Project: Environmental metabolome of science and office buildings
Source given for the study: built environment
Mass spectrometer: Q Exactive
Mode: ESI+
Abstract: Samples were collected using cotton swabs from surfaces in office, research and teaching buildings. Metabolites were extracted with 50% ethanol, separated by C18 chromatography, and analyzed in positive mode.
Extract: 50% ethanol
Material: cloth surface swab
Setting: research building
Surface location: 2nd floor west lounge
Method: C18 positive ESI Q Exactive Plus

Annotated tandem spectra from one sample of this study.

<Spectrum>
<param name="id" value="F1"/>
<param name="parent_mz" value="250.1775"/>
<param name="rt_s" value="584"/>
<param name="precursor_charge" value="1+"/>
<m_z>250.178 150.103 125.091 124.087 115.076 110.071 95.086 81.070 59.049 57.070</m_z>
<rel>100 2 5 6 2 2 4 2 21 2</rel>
<ann>"C13H25NNaO2+ precursor" "" "" "" "C6H11O2+" "" "C7H11+" "C6H9+" "C3H7O+" "C4H9+"</ann>
</Spectrum>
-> The ion is C13H25NNaO2+. This ion alone may not settle the call.

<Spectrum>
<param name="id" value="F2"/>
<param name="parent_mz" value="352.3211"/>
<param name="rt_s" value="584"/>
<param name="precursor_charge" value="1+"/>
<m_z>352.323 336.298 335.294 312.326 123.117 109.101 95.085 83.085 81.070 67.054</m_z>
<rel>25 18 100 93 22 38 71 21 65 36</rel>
<ann>"C22H42NO2+ precursor" "" "C22H39O2+ (NH3 lost)" "" "C9H15+" "C8H13+" "C7H11+" "C6H11+" "C6H9+" "C5H7+"</ann>
</Spectrum>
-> The ion is C22H42NO2+.

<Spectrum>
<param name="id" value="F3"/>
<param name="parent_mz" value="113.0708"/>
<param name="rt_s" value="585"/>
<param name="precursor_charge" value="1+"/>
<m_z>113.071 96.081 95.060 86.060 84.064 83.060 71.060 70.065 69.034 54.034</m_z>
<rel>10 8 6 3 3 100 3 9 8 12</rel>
<ann>"C5H9N2O+ precursor" "" "C5H7N2+ (H2O lost)" "" "" "C4H7N2+ (CH2O lost)" "" "C4H8N+ (HNCO lost)" "C4H5O+ (CH4N2 lost)" "C3H4N+ (C2H5NO lost)"</ann>
</Spectrum>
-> The ion is C5H9N2O+.

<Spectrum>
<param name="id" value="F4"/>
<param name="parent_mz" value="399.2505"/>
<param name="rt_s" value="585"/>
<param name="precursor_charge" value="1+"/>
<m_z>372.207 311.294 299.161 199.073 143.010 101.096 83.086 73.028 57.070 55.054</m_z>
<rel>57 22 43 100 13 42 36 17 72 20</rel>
<ann>"" "" "C12H28O6P+" "C6H16O5P+" "C2H8O5P+" "C6H13O+" "C6H11+" "C3H5O2+" "C4H9+" "C4H7+"</ann>
</Spectrum>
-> C18H39O7P, seen as [M+H]+; assigned to Tri(butoxyethyl)phosphate, CCCCOCCOP(=O)(OCCOCCCC)OCCOCCCC. Class: Organic phosphoric acids and derivatives.
Structure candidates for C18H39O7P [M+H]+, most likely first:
93% Tri(butoxyethyl)phosphate, CCCCOCCOP(=O)(OCCOCCCC)OCCOCCCC
7% not listed

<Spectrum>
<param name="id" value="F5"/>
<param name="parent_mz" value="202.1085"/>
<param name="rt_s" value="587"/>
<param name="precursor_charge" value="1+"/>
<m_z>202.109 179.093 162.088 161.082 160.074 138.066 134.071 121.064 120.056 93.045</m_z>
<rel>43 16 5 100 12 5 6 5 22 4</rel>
<ann>"C10H12N5+ precursor" "" "" "C8H9N4+ (C2H3N lost)" "C8H8N4+•" "" "C7H8N3+ (C3H4N2 lost)" "" "C6H6N3+ (C4H6N2 lost)" "C5H5N2+"</ann>
</Spectrum>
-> The ion is C10H12N5+.
